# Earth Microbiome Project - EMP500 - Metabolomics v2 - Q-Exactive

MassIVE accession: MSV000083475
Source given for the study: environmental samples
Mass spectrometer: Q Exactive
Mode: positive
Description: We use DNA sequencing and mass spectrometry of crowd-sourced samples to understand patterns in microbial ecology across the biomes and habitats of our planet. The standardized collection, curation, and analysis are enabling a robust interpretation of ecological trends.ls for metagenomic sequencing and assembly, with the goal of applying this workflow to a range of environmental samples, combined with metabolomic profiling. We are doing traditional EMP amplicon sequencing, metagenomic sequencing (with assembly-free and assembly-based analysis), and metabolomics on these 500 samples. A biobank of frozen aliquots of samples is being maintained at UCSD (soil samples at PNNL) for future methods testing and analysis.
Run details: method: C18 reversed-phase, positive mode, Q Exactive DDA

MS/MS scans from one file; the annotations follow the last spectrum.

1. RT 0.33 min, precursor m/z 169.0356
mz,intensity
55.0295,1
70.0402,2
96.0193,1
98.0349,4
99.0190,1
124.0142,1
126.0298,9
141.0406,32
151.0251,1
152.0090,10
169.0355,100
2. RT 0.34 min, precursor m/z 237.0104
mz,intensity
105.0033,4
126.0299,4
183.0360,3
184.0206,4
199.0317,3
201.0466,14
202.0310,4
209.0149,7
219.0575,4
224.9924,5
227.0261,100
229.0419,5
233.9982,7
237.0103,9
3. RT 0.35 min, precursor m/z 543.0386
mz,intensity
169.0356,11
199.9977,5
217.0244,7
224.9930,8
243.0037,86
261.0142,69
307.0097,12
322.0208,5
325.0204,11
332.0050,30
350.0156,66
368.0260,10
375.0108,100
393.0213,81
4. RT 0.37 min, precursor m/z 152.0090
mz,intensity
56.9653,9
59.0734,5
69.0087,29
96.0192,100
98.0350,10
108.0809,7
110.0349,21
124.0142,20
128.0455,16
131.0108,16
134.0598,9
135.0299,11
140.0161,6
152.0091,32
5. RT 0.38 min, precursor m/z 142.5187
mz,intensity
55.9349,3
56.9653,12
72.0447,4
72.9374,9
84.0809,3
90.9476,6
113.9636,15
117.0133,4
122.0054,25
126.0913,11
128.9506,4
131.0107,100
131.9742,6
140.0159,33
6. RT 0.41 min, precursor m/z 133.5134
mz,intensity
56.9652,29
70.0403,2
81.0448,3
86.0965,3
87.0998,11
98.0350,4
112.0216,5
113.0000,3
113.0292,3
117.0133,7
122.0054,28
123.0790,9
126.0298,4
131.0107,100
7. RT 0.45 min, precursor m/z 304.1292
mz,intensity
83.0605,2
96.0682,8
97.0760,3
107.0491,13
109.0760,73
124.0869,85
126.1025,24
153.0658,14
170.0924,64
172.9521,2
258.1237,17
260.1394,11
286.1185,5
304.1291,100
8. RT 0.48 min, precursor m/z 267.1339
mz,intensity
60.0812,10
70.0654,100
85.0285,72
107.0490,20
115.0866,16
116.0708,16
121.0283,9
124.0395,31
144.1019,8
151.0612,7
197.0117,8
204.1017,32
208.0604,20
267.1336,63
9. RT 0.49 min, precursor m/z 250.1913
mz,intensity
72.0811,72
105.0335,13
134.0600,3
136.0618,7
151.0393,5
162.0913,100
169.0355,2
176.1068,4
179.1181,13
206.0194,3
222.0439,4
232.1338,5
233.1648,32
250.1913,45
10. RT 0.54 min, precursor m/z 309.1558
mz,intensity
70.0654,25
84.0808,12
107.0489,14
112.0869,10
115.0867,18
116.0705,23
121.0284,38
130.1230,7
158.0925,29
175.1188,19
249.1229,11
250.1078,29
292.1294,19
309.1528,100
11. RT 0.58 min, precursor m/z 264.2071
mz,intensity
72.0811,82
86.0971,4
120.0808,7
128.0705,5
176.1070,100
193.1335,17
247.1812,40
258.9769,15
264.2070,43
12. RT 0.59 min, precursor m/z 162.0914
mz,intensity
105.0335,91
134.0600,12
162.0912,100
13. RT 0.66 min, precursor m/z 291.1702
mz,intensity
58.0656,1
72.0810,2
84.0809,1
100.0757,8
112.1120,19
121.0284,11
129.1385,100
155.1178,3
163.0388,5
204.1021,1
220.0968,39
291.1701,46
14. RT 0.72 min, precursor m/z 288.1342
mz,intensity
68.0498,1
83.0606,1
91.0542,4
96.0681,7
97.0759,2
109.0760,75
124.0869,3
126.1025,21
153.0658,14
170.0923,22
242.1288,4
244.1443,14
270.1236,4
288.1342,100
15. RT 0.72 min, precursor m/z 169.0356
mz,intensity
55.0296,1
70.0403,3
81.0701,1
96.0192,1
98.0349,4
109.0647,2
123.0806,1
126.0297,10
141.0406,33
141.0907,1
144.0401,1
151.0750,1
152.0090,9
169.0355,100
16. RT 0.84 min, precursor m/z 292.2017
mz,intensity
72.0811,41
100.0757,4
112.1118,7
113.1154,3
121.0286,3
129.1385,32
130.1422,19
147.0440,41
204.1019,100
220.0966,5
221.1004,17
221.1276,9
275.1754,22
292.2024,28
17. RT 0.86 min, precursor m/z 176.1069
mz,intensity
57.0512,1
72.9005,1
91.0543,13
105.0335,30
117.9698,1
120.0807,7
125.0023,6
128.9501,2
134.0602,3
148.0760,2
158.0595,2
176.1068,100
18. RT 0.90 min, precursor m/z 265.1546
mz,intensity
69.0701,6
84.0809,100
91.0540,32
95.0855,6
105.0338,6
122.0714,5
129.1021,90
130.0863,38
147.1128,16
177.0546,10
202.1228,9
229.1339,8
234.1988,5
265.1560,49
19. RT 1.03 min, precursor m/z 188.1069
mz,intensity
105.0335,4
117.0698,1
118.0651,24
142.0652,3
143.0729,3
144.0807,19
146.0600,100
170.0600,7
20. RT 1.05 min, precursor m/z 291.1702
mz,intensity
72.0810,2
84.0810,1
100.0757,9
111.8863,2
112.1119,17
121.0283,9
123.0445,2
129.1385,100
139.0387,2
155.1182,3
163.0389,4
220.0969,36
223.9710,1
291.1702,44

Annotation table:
1 (169.0356): Putatively Uric acid (C5H4N4O3, [M+H]+): O=c1[nH]c(=O)c2[nH]c(=O)[nH]c2[nH]1. Belongs to Organoheterocyclic compounds > Imidazopyrimidines.
Fragment ions: 96.0193 C3H2N3O+ (loss of C2H3NO2); 98.0349 C3H4N3O+ (loss of C2HNO2); 124.0142 C4H2N3O2+ (loss of CH3NO); 126.0298 C4H4N3O2+ (loss of HNCO); 141.0406 C4H5N4O2+ (loss of CO); 151.0251 C5H3N4O2+ (loss of H2O); 169.0355 precursor
2 (237.0104): Not annotated.
3 (543.0386): No annotation.
4 (152.0090): The ion is C5H2N3O3+. Another ion of the same compound would help confirm this.
Fragment ions: 69.0087 C2HN2O+ (loss of C3HNO2); 96.0192 C3H2N3O+ (loss of C2O2); 124.0142 C4H2N3O2+ (loss of CO); 152.0091 precursor
5 (142.5187): Unassigned.
6 (133.5134): No confident match or formula.
7 (304.1292): C15H18N3O4+; most likely C15H17N3O4 as [M+H]+. No structure assigned. Class: Carboxylic acids and derivatives.
Fragment ions: 107.0491 C7H7O+; 109.0760 C6H9N2+; 124.0869 C6H10N3+; 126.1025 C6H12N3+; 153.0658 C7H9N2O2+; 170.0924 C7H12N3O2+; 258.1237 C14H16N3O2+ (loss of CH2O2); 260.1394 C14H18N3O2+ (loss of CO2); 286.1185 C15H16N3O3+ (loss of H2O); 304.1291 precursor
Chance of each structure for C15H17N3O4 [M+H]+: Cn1cncc1CC(NC(=O)Cc1ccc(O)cc1)C(=O)O (in silico): 0.19; none of these: 0.81
8 (267.1339): The ion is C13H19N2O4+.
Fragment ions: 60.0812 C3H10N+; 70.0654 C4H8N+; 85.0285 C4H5O2+; 107.0490 C7H7O+; 115.0866 C5H11N2O+; 116.0708 C5H10NO2+; 121.0283 C7H5O2+; 124.0395 C6H6NO2+; 144.1019 C7H14NO2+; 204.1017 C12H14NO2+ (loss of CH5NO2); 208.0604 C10H10NO4+ (loss of C3H9N); 267.1336 precursor
9 (250.1913): C14H24N3O+; most likely C14H23N3O as [M+H]+. No structure assigned. Class: Benzene and substituted derivatives.
Fragment ions: 72.0811 C4H10N+; 105.0335 C7H5O+; 162.0913 C10H12NO+ (loss of C4H12N2); 176.1068 C11H14NO+ (loss of C3H10N2); 179.1181 C10H15N2O+ (loss of C4H9N); 233.1648 C14H21N2O+ (loss of NH3); 250.1913 precursor
Chance of each structure for C14H23N3O [M+H]+: N-[3-(4-aminobutylamino)propyl]benzamide, NCCCCNCCCNC(=O)c1ccccc1 (in silico): 0.17; N-[4-(3-aminopropylamino)butyl]benzamide, NCCCNCCCCNC(=O)c1ccccc1: 0.03; none of these: 0.80
10 (309.1558): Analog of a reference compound (NC(=NCCCC(N)C(=O)O)NC(=O)Cc1ccccc1); mass difference +15.9949, +O. That gives C14H20N4O4 ([M+H]+). The link is tentative.
Fragment ions: 70.0654 C4H8N+; 107.0489 C7H7O+; 112.0869 C5H10N3+; 115.0867 C5H11N2O+; 116.0705 C5H10NO2+; 158.0925 C6H12N3O2+; 175.1188 C6H15N4O2+; 249.1229 C13H17N2O3+ (loss of CH4N2O); 250.1078 C13H16NO4+ (loss of CH5N3); 292.1294 C14H18N3O4+ (loss of NH3); 309.1528 precursor
11 (264.2071): C15H26N3O+; most likely C15H25N3O as [M+H]+. No structure assigned. Class: Benzene and substituted derivatives.
Fragment ions: 72.0811 C4H10N+; 86.0971 C5H12N+; 120.0808 C8H10N+; 176.1070 C11H14NO+ (loss of C4H12N2); 193.1335 C11H17N2O+ (loss of C4H9N); 247.1812 C15H23N2O+ (loss of NH3); 264.2070 precursor
Chance of each structure for C15H25N3O [M+H]+: NCCCCNCCCNC(=O)Cc1ccccc1 (in silico): 0.18; none of these: 0.82
12 (162.0914): The ion is C10H12NO+. Class: Benzene and substituted derivatives.
Fragment ions: 105.0335 C7H5O+ (loss of C3H7N); 134.0600 C8H8NO+ (loss of C2H4); 162.0912 precursor
Chance of each structure for C10H11NO [M+H]+: N-cyclopropylbenzamide, O=C(NC1CC1)c1ccccc1: 0.11; none of these: 0.89
13 (291.1702): C16H23N2O3+; most likely C16H22N2O3 as [M+H]+. No structure assigned.
Fragment ions: 100.0757 C5H10NO+; 112.1120 C7H14N+; 121.0284 C7H5O2+; 129.1385 C7H17N2+; 163.0388 C9H7O3+; 220.0968 C12H14NO3+ (loss of C4H9N); 291.1701 precursor
14 (288.1342): The ion is C15H18N3O3+. Class: Carboxylic acids and derivatives.
Fragment ions: 91.0542 C7H7+; 109.0760 C6H9N2+; 124.0869 C6H10N3+; 126.1025 C6H12N3+; 153.0658 C7H9N2O2+; 170.0923 C7H12N3O2+; 242.1288 C14H16N3O+ (loss of CH2O2); 244.1443 C14H18N3O+ (loss of CO2); 270.1236 C15H16N3O2+ (loss of H2O); 288.1342 precursor
15 (169.0356): Putatively Uric acid (C5H4N4O3, [M+H]+): O=c1[nH]c(=O)c2[nH]c(=O)[nH]c2[nH]1. Compound class: Organoheterocyclic compounds / Imidazopyrimidines.
Fragment ions: 55.0296 C2H3N2+; 96.0192 C3H2N3O+ (loss of C2H3NO2); 98.0349 C3H4N3O+ (loss of C2HNO2); 126.0297 C4H4N3O2+ (loss of HNCO); 141.0406 C4H5N4O2+ (loss of CO); 169.0355 precursor
16 (292.2017): The ion is C16H26N3O2+.
Fragment ions: 72.0811 C4H10N+; 100.0757 C5H10NO+; 112.1118 C7H14N+; 129.1385 C7H17N2+; 147.0440 C9H7O2+; 204.1019 C12H14NO2+ (loss of C4H12N2); 221.1276 C12H17N2O2+ (loss of C4H9N); 275.1754 C16H23N2O2+ (loss of NH3); 292.2024 precursor
17 (176.1069): C11H14NO+; most likely C11H13NO as [M+H]+. No structure assigned. Class: Benzene and substituted derivatives.
Fragment ions: 91.0543 C7H7+ (loss of C4H7NO); 105.0335 C7H5O+ (loss of C4H9N); 120.0807 C8H10N+ (loss of C3H4O); 134.0602 C8H8NO+ (loss of C3H6); 148.0760 C9H10NO+ (loss of C2H4); 176.1068 precursor
18 (265.1546): C14H21N2O3+; most likely C14H20N2O3 as [M+H]+. No structure assigned. Class: Carboxylic acids and derivatives.
Fragment ions: 69.0701 C5H9+; 84.0809 C5H10N+; 91.0540 C7H7+; 95.0855 C7H11+; 105.0338 C7H5O+; 129.1021 C6H13N2O+; 130.0863 C6H12NO2+; 147.1128 C6H15N2O2+; 177.0546 C10H9O3+ (loss of C4H12N2); 202.1228 C13H16NO+ (loss of CH5NO2); 229.1339 C14H17N2O+ (loss of 2 H2O); 265.1560 precursor
Chance of each structure for C14H20N2O3 [M+H]+: 6-amino-2-[(2-phenylacetyl)amino]hexanoic acid, NCCCCC(NC(=O)Cc1ccccc1)C(=O)O (in silico): 0.12; none of these: 0.88
19 (188.1069): The ion is C12H14NO+.
Fragment ions: 118.0651 C8H8N+ (loss of C4H6O); 144.0807 C10H10N+ (loss of C2H4O); 146.0600 C9H8NO+ (loss of C3H6)
20 (291.1702): C16H23N2O3+; most likely C16H22N2O3 as [M+H]+. No structure assigned.
Fragment ions: 100.0757 C5H10NO+; 112.1119 C7H14N+; 121.0283 C7H5O2+; 129.1385 C7H17N2+; 163.0389 C9H7O3+; 220.0969 C12H14NO3+ (loss of C4H9N); 291.1702 precursor
